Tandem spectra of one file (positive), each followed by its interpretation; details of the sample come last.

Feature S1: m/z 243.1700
- vs (> 60 %): 84.0807 [C5H10N+]
- s (25–60 %): 98.0963 [C6H12N+]
- m (5–25 %): 98.0598 [C5H8NO+] / 70.0651 [C4H8N+] / 84.0444 [C4H6NO+] / 243.1707 [C12H23N2O3+ (precursor)] / 86.0965 [C5H12N+] / 56.0495 [C3H6N+] / 67.0541 [C5H7+]
- w (≤ 5 %): 226.1653 / 197.1284 [C10H17N2O2+] / 126.0554 / 85.0648 / 112.0752
Ion formula C12H23N2O3+; adduct and structure open. (p = 0.96). It comes off at 734 s. CE 50.

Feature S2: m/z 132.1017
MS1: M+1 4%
- vs (> 60 %): 86.0963 [C5H12N+]
- m (5–25 %): 44.0494 [C2H6N+] / 57.0334 / 69.0697 [C5H9+]
- w (≤ 5 %): 56.0495 / 43.0541 [C3H7+] / 86.0599 / 41.0384 [C3H5+] / 58.0286 / 68.0492 / 132.1020 [C6H14NO2+ (precursor)] / 84.0443 / 69.0333
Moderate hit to Leucine, CC(C)CC(N)C(=O)O; C6H13NO2 as [M+H]+. The formula is firmer than the structure. The isomer Norleucine (CCCCC(N)C(=O)O) fits about as well. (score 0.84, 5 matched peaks). It comes off at 735 s. CE 50.

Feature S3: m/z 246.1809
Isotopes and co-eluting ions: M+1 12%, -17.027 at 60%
- vs (> 60 %): 84.0806 [C5H10N+]
- w (≤ 5 %): 129.1021 [C6H13N2O+] / 72.0806 [C4H10N+] / 147.1125 / 130.0859 / 229.1544 / 56.0493 / 246.1812 [C11H24N3O3+ (precursor)] / 101.1073 / 67.0543 / 86.0962 / 100.0756
C11H24N3O3+; most likely C11H23N3O3 as [M+H]+. No structure assigned. Likely class: Carboxylic acids and derivatives. (p = 1.00). It comes off at 735 s. CE 50.
Structure candidates for C11H23N3O3 [M+H]+, most likely first: Lysylvaline, CC(C)C(NC(=O)C(N)CCCCN)C(=O)O, p=0.30; Valyllysine, CC(C)C(N)C(=O)NC(CCCCN)C(=O)O, p=0.05; none of these, p=0.65

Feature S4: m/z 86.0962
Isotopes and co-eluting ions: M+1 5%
- vs (> 60 %): 86.0963 [C5H12N+ (precursor)] / 44.0494 [C2H6N+]
- m (5–25 %): 69.0697 [C5H9+] / 41.0385 [C3H5+] / 43.0541 [C3H7+] / 57.0572
- w (≤ 5 %): 69.0333 / 58.0650 [C3H8N+] / 42.0337 [C2H4N+]
Ion formula C5H12N+; adduct and structure open. Possibly formed in the source. (p = 1.00). It comes off at 735 s. CE 50.

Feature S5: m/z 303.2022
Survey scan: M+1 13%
- vs (> 60 %): 84.0805 [C5H10N+] / 72.0807 [C4H10N+] / 129.1021 [C6H13N2O+]
- s (25–60 %): 130.0862 [C6H12NO2+]
- m (5–25 %): 147.1121 [C6H15N2O2+] / 86.0599 [C4H8NO+]
- w (≤ 5 %): 56.0496 [C3H6N+] / 157.0975 [C7H13N2O2+]
C13H27N4O4+; most likely C13H26N4O4 as [M+H]+. No structure assigned. (p = 0.99). It comes off at 735 s. CE 50.
Structure candidates for C13H26N4O4 [M+H]+, most likely first: Lys-Val-Gly, CC(C)C(NC(=O)C(N)CCCCN)C(=O)NCC(=O)O, p=0.10; glycylvalyllysine, CC(C)C(NC(=O)CN)C(=O)NC(CCCCN)C(=O)O, p=0.09; none of these, p=0.81

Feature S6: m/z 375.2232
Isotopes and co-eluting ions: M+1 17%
- vs (> 60 %): 84.0806 [C5H10N+] / 72.0806 [C4H10N+]
- s (25–60 %): 147.1131 [C6H15N2O2+] / 130.0863 [C6H12NO2+] / 70.0650 [C4H8N+] / 201.1237 [C9H17N2O3+]
- m (5–25 %): 129.1024 [C6H13N2O+] / 84.0445 [C4H6NO+] / 86.0964 [C5H12N+] / 183.1124 [C9H15N2O2+] / 102.0553 [C4H8NO2+] / 138.0914 [C8H12NO+] / 175.1191 [C6H15N4O2+] / 156.1022 [C8H14NO2+]
C16H31N4O6+; most likely C16H30N4O6 as [M+H]+. No structure assigned. Likely class: Polypeptides. (p = 1.00). It comes off at 735 s. CE 50.
Structure candidates for C16H30N4O6 [M+H]+, most likely first: glutamylvalyllysine, CC(C)C(NC(=O)C(N)CCC(=O)O)C(=O)NC(CCCCN)C(=O)O, p=0.54; none of these, p=0.46

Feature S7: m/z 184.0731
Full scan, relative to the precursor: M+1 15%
- vs (> 60 %): 86.0962 [C5H12N+] / 124.9995 [C2H6O4P+] / 184.0733 [C5H15NO4P+ (precursor)]
- m (5–25 %): 98.9841 [H4O4P+] / 81.8701
Best structure, with high confidence: Phosphocholine, C[N+](C)(C)CCOP(=O)([O-])O (C5H15NO4P, [M]+). (p = 0.95). It comes off at 735 s. CE 50.
Structure candidates for C5H14NO4P [M]+, most likely first: Phosphocholine, C[N+](C)(C)CCOP(=O)([O-])O, p=0.95; none of these, p=0.05

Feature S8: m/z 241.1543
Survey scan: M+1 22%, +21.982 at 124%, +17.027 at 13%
- vs (> 60 %): 72.0806 [C4H10N+]
- s (25–60 %): 86.0964 [C5H12N+] / 195.1491 [C11H19N2O+] / 82.0652 [C5H8N+] / 70.0651 [C4H8N+]
- m (5–25 %): 241.1554 [C12H21N2O3+ (precursor)] / 55.0542 [C4H7+] / 194.9961
Ion formula C12H21N2O3+; adduct and structure open. Likely class: Carboxylic acids and derivatives. (p = 1.00). It comes off at 735 s. CE 50.

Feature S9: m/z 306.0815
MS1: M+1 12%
- vs (> 60 %): 84.0443 [C4H6NO+] / 85.0283 [C4H5O2+]
- s (25–60 %): 126.0549 [C6H8NO2+] / 154.0498 [C7H8NO3+] / 172.0617 / 182.0448 [C8H8NO4+] / 122.0602 [C7H8NO+]
- m (5–25 %): 82.0652 [C5H8N+] / 150.0578 / 196.0612 / 70.0652 [C4H8N+] / 108.9406
C11H16NO9+; most likely C11H15NO9 as [M+H]+. No structure assigned. Likely class: Carboxylic acids and derivatives. (p = 0.96). It comes off at 735 s. CE 50.

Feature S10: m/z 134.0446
- vs (> 60 %): 74.0236 [C2H4NO2+]
- s (25–60 %): 88.0394 [C3H6NO2+] / 44.0495 [C2H6N+]
- m (5–25 %): 86.0966 / 88.0299 / 130.0230
Best structure, with high confidence: Aspartic acid, NC(CC(=O)O)C(=O)O (C4H7NO4, [M+H]+). (p = 0.92). It comes off at 735 s. CE 50.
Structure candidates for C4H7NO4 [M+H]+, most likely first: Aspartic acid, NC(CC(=O)O)C(=O)O, p=0.92; none of these, p=0.08

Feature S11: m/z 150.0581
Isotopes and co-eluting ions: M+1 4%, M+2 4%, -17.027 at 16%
- vs (> 60 %): 56.0494 [C3H6N+] / 61.0105 [C2H5S+]
- s (25–60 %): 104.0527 [C4H10NS+] / 133.0317 [C5H9O2S+]
- m (5–25 %): 102.0548 [C4H8NO2+] / 87.0260 [C4H7S+] / 74.0236 [C2H4NO2+] / 74.0600 [C3H8NO+]
- w (≤ 5 %): 84.0444 [C4H6NO+] / 57.0587
C5H11NO2S, seen as [M+H]+. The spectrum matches Methionine, CSCCC(N)C(=O)O (MSI level 2). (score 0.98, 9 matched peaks). It comes off at 735 s. CE 50.

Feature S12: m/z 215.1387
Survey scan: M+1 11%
- vs (> 60 %): 70.0650 [C4H8N+ pyrrolinium (proline/pyrrolidine immonium)]
- m (5–25 %): 72.0807 [C4H10N+ valine immonium]
- w (≤ 5 %): 215.1396 [C10H19N2O3+ (precursor)] / 116.0706 [C5H10NO2+ (piece *NC(C(=O)O)C(C)C)] / 132.0656 / 98.0599 / 86.0963 [C5H12N+] / 55.0542 [C4H7+]
H-Pro-Val-OH, C10H18N2O3, [M+H]+, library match (level 2). SMILES C1CCNC1C(=O)NC(C(=O)O)C(C)C No standard was run, so an isomer is possible. Belongs to Organic acids and derivatives > Carboxylic acids and derivatives. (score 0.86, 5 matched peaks). It comes off at 736 s. CE 50.

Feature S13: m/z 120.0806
- vs (> 60 %): 120.0806 [C8H10N+ (precursor)]
- s (25–60 %): 103.0540 [C8H7+] / 74.0599 / 56.0494 [C3H6N+]
- m (5–25 %): 93.0697 [C7H9+] / 102.0548 / 91.0541 [C7H7+]
- w (≤ 5 %): 77.0384 [C6H5+] / 57.0334 / 84.0442 / 105.0447 / 118.0647 / 46.0286 / 95.0490
Ion formula C8H10N+; adduct and structure open. Possibly formed in the source. (p = 1.00). It comes off at 736 s. CE 50.

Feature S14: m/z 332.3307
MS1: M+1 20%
- vs (> 60 %): 91.0541 [C7H7+]
- s (25–60 %): 58.0650 [C3H8N+] / 332.3305 [C23H42N+ (precursor)] / 240.2683 [C16H34N+]
- w (≤ 5 %): 84.0806 [C5H10N+] / 140.1032 / 180.1094 / 150.9049 / 57.0144
Ion formula C23H42N+; adduct and structure open. (p = 1.00). It comes off at 736 s. CE 50.

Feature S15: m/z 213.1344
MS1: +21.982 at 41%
- vs (> 60 %): 110.0709 [C5H8N3+]
- s (25–60 %): 86.0964 [C5H12N+] / 72.0806 [C4H10N+] / 70.0648 [C4H8N+] / 83.0600 [C4H7N2+]
- m (5–25 %): 58.0651 [C3H8N+] / 175.1193 [C6H15N4O2+] / 93.0446 [C5H5N2+] / 60.0557 / 56.0495 [C3H6N+] / 68.0492 [C4H6N+] / 166.1634 / 84.0806 [C5H10N+]
C9H17N4O2+; most likely C9H16N4O2 as [M+H]+. No structure assigned. Likely class: Carboxylic acids and derivatives. (p = 0.92). It comes off at 736 s. CE 50.
Structure candidates for C9H16N4O2 [M+H]+, most likely first: 3-aminopropyl (2S)-2-amino-3-(1H-imidazol-5-yl)propanoate, NCCCOC(=O)C(N)Cc1cnc[nH]1, p=0.13; NC(Cc1cnc[nH]1)C(=O)NCCCO (in silico), p=0.06; none of these, p=0.81

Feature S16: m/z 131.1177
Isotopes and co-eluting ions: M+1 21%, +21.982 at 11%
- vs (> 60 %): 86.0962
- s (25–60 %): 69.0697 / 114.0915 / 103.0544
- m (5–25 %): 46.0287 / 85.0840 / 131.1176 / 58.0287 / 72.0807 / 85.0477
Unassigned. It comes off at 736 s. CE 50.

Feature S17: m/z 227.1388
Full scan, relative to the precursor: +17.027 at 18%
- vs (> 60 %): 58.0650 [C3H8N+] / 70.0650 [C4H8N+] / 153.1383 [C9H17N2+]
- s (25–60 %): 181.1334 [C10H17N2O+] / 82.0650 [C5H8N+] / 68.0494 [C4H6N+] / 72.0807 [C4H10N+] / 86.0966 [C5H12N+] / 69.0697 [C5H9+]
- m (5–25 %): 110.0705 / 50.0115 / 99.9890
C11H19N2O3+; most likely C11H18N2O3 as [M+H]+. No structure assigned. Likely class: Carboxylic acids and derivatives. (p = 0.97). It comes off at 736 s. CE 50.
Structure candidates for C11H18N2O3 [M+H]+, most likely first: cyclo(L-Leu-L-4-Hyp), CC(C)CC1NC(=O)C2CC(O)CN2C1=O, p=0.12; CC(C)CC1NC(=O)C2C(O)CCN2C1=O, p=0.10; CCC(C)C1NC(=O)C2C(O)CCN2C1=O, p=0.07; CCC(C)C1NC(=O)C2CCC(O)N2C1=O, p=0.04; Staphyloamide A, CCC(C)C1NC(=O)C2(O)CCCN2C1=O, p=0.04; none of these, p=0.63

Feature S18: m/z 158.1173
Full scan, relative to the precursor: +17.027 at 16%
- vs (> 60 %): 112.1118 [C7H14N+] / 70.0651 [C4H8N+] / 112.0865
- s (25–60 %): 158.1178 [C8H16NO2+ (precursor)]
- m (5–25 %): 56.0494 [C3H6N+] / 112.0770 / 116.0709 [C5H10NO2+] / 83.0602 / 115.8367 / 124.1462 / 102.0551 [C4H8NO2+] / 69.0698 [C5H9+] / 44.0494 [C2H6N+]
C8H16NO2+; most likely C8H15NO2 as [M+H]+. No structure assigned. Likely class: Carboxylic acids and derivatives. (p = 0.97). It comes off at 736 s. CE 50.

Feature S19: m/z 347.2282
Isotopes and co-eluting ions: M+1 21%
- vs (> 60 %): 84.0806 [C5H10N+]
- s (25–60 %): 129.1020 [C6H13N2O+] / 173.1283 [C8H17N2O2+] / 72.0807 [C4H10N+]
- m (5–25 %): 130.0860 [C6H12NO2+] / 147.1126 [C6H15N2O2+] / 74.0599 [C3H8NO+] / 101.0707 [C4H9N2O+] / 128.1067 / 56.0494 [C3H6N+] / 84.0442 [C4H6NO+] / 347.2306 [C15H31N4O5+ (precursor)]
- w (≤ 5 %): 246.1814 / 201.1239
Level 3: related to the [M+H]+ ion of Lysyl-Isoleucine, CCC(C)C(NC(=O)C(N)CCCCN)C(=O)O, with +C3H5NO2 (+87.0320 Da). So [M+H]+ of C15H30N4O5. Treat the relationship as a lead only. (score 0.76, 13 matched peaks). It comes off at 736 s. CE 50.

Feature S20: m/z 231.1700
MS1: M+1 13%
- vs (> 60 %): 72.0806 [C4H10N+] / 86.0963 [C5H12N+]
- m (5–25 %): 55.0541 [C4H7+] / 69.0697 [C5H9+]
- w (≤ 5 %): 70.0650 / 84.0445 / 132.1021 / 58.9788
C11H23N2O3+; most likely C11H22N2O3 as [M+H]+. No structure assigned. (p = 0.98). It comes off at 736 s. CE 50.

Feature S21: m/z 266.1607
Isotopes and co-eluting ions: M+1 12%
- vs (> 60 %): 110.0711 [C5H8N3+]
- s (25–60 %): 84.0806 [C5H10N+]
- m (5–25 %): 249.1341 [C12H17N4O2+] / 129.1019 [C6H13N2O+] / 83.0602 [C4H7N2+] / 266.1605 [C12H20N5O2+ (precursor)] / 82.0525 / 176.1185 [C10H14N3+]
- w (≤ 5 %): 221.1397 / 231.1248 [C12H15N4O+] / 81.0448 / 93.0447 / 248.1509 / 95.0601
Ion formula C12H20N5O2+; adduct and structure open. Likely class: Carboxylic acids and derivatives. (p = 0.95). It comes off at 737 s. CE 50.

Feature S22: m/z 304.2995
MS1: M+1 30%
- vs (> 60 %): 91.0541 [C7H7+]
- s (25–60 %): 304.2997 [C21H38N+ (precursor)] / 58.0651 [C3H8N+]
- m (5–25 %): 212.2367 [C14H30N+] / 84.0804 [C5H10N+]
- w (≤ 5 %): 142.0871 / 181.2207 / 56.0739
Ion formula C21H38N+; adduct and structure open. Likely class: Benzene and substituted derivatives. (p = 1.00). It comes off at 737 s. CE 50.

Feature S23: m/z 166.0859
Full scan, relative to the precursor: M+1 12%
- vs (> 60 %): 120.0806 [C8H10N+]
- m (5–25 %): 103.0540 [C8H7+]
- w (≤ 5 %): 107.0489 [C7H7O+] / 131.0490 [C9H7O+] / 93.0698 [C7H9+] / 79.0540 [C6H7+] / 166.0859 [C9H12NO2+ (precursor)] / 91.0543 [C7H7+]
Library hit: Phenylalanine; C9H11NO2; [M+H]+; NC(Cc1ccccc1)C(=O)O. Isomers are not excluded. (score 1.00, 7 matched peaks). It comes off at 737 s. CE 50.

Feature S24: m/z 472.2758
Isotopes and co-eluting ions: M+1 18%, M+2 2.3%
- vs (> 60 %): 70.0650 [C4H8N+]
- s (25–60 %): 245.1129 [C10H17N2O5+] / 84.0806 [C5H10N+] / 129.1020 [C6H13N2O+]
- w (≤ 5 %): 72.0808 / 245.0803 / 183.1493 / 148.0608 / 101.1081 / 410.1991 / 71.0683 / 361.0600 / 109.1158
Ion formula C21H38N5O7+; adduct and structure open. (p = 1.00). It comes off at 737 s. CE 50.

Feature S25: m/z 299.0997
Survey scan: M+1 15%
- vs (> 60 %): 86.0963 [C5H12N+]
- m (5–25 %): 140.1429 [C9H18N+] / 69.0698 [C5H9+] / 70.0287 [C3H4NO+] / 116.0340 [C4H6NO3+]
- w (≤ 5 %): 201.1225 [C9H17N2O3+] / 84.0807 / 88.0392 / 72.0801 / 90.1188
C9H20N2O7P+; most likely C9H19N2O7P as [M+H]+. No structure assigned. Likely class: Carboxylic acids and derivatives. (p = 0.99). It comes off at 737 s. CE 50.
Structure candidates for C9H19N2O7P [M+H]+, most likely first: CCC(C)C(N)C(=O)NC(COP(=O)(O)O)C(=O)O (in silico), p=0.19; CC(C)CC(N)C(=O)NC(COP(=O)(O)O)C(=O)O (in silico), p=0.04; none of these, p=0.77

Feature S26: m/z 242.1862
- vs (> 60 %): 84.0807 [C5H10N+] / 225.1600 [C12H21N2O2+] / 86.0964 [C5H12N+]
- s (25–60 %): 141.1026 [C7H13N2O+] / 85.0397 [C3H5N2O+] / 113.1072 [C6H13N2+] / 197.1650 [C11H21N2O+]
- m (5–25 %): 242.1881 [C12H24N3O2+ (precursor)] / 72.0805 [C4H10N+] / 129.1015 [C6H13N2O+] / 156.0779
C12H24N3O2+; most likely C12H23N3O2 as [M+H]+. No structure assigned. (p = 0.73). It comes off at 738 s. CE 50.
Structure candidates for C12H23N3O2 [M+H]+, most likely first: 3-(4-aminobutyl)-6-(2-methylpropyl)piperazine-2,5-dione, CC(C)CC1NC(=O)C(CCCCN)NC1=O, p=0.23; 3-(4-aminobutyl)-6-[(2S)-butan-2-yl]piperazine-2,5-dione, CCC(C)C1NC(=O)C(CCCCN)NC1=O (in silico), p=0.04; none of these, p=0.73

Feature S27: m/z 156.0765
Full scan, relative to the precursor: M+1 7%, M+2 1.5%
- vs (> 60 %): 110.0711 [C5H8N3+ histidine immonium]
- m (5–25 %): 83.0602 [C4H7N2+ (piece *Cc1cnc[nH]1)] / 93.0446 [C5H5N2+] / 95.0603 [C5H7N2+] / 156.0765 [C6H10N3O2+ (precursor)]
- w (≤ 5 %): 82.0523 / 81.0445 [C4H5N2+ (piece *Cc1cnc[nH]1)] / 68.0493 [C4H6N+] / 56.0493 [C3H6N+]
histidine, C6H9N3O2, [M+H]+, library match (level 2). SMILES c1ncc(CC(N)C(=O)O)[nH]1. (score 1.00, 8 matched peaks). It comes off at 738 s. CE 50.

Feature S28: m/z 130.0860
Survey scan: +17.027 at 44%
- vs (> 60 %): 84.0806 [C5H10N+] / 84.0443 [C4H6NO+]
- s (25–60 %): 130.0861 [C6H12NO2+ (precursor)]
- m (5–25 %): 56.0494 [C3H6N+]
- w (≤ 5 %): 41.0384 / 43.9573 / 67.0542 / 50.0501
Ion formula C6H12NO2+; adduct and structure open. Likely class: Carboxylic acids and derivatives. (p = 1.00). It comes off at 738 s. CE 50.

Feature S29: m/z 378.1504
- vs (> 60 %): 74.0599 [C3H8NO+]
- s (25–60 %): 84.0442 [C4H6NO+] / 148.0608 [C5H10NO4+] / 70.0647 [C4H8N+]
- m (5–25 %): 110.1026 / 107.8977 / 60.0278
C14H24N3O9+; most likely C14H23N3O9 as [M+H]+. No structure assigned. (p = 0.95). It comes off at 739 s. CE 50.
Structure candidates for C14H23N3O9 [M+H]+, most likely first: Thr-Glu-Glu, CC(O)C(N)C(=O)NC(CCC(=O)O)C(=O)NC(CCC(=O)O)C(=O)O, p=0.14; Glu-Thr-Glu, CC(O)C(NC(=O)C(N)CCC(=O)O)C(=O)NC(CCC(=O)O)C(=O)O, p=0.05; none of these, p=0.81

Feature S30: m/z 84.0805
- vs (> 60 %): 84.0806 [C5H10N+ (precursor)]
- s (25–60 %): 56.0494 [C3H6N+]
- w (≤ 5 %): 42.0336 [C2H4N+] / 41.0384 [C3H5+] / 64.0501
Ion formula C5H10N+; adduct and structure open. (p = 0.99). It comes off at 739 s. CE 50.

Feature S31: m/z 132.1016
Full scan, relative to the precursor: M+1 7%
- vs (> 60 %): 86.0963 [C5H12N+]
- m (5–25 %): 44.0494 [C2H6N+] / 57.0334 / 69.0697 [C5H9+]
- w (≤ 5 %): 86.0598 / 56.0493 / 41.0384 [C3H5+] / 58.0284 / 132.1016 [C6H14NO2+ (precursor)] / 68.0494 / 43.0541 [C3H7+] / 58.0649 / 84.0440
[M+H]+ of C6H13NO2. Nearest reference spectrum Leucine, CC(C)CC(N)C(=O)O; the fit is partial, so an isomer is as likely. Could also be Norleucine (CCCCC(N)C(=O)O). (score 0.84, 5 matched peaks). It comes off at 739 s. CE 50.

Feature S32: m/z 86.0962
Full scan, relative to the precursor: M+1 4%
- vs (> 60 %): 86.0963 [C5H12N+ (precursor)] / 44.0494 [C2H6N+]
- m (5–25 %): 69.0697 [C5H9+] / 41.0385 [C3H5+] / 43.0541 [C3H7+]
- w (≤ 5 %): 57.0570 / 69.0335 / 42.0337 [C2H4N+] / 58.0649 / 68.0493 / 56.0495
Ion formula C5H12N+; adduct and structure open. Possibly formed in the source. (p = 1.00). It comes off at 739 s. CE 50.

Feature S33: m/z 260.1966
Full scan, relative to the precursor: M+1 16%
- vs (> 60 %): 84.0806 [C5H10N+]
- m (5–25 %): 86.0963 [C5H12N+] / 147.1129 [C6H15N2O2+] / 129.1022 [C6H13N2O+] / 130.0862 [C6H12NO2+]
- w (≤ 5 %): 56.0493 [C3H6N+] / 243.1704 [C12H23N2O3+] / 84.0443 / 101.1072 [C5H13N2+] / 260.1964 [C12H26N3O3+ (precursor)] / 69.0697 / 67.0542 [C5H7+] / 82.0649
Putatively H-Lys-Leu-OH (C12H25N3O3, [M+H]+): C(N)(CCCCN)C(=O)NC(CC(C)C)C(=O)O The isomer Lysyl-Isoleucine (CCC(C)C(NC(=O)C(N)CCCCN)C(=O)O) fits about as well. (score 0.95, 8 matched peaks). It comes off at 739 s. CE 50.

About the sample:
Sample origin: Escherichia coli
Acquired on: Thermo Orbitrap Exploris 240
Sample: strain: clinical isolate; material: culture supernatant; time: 2 h; dose: 4x MIC
Dataset: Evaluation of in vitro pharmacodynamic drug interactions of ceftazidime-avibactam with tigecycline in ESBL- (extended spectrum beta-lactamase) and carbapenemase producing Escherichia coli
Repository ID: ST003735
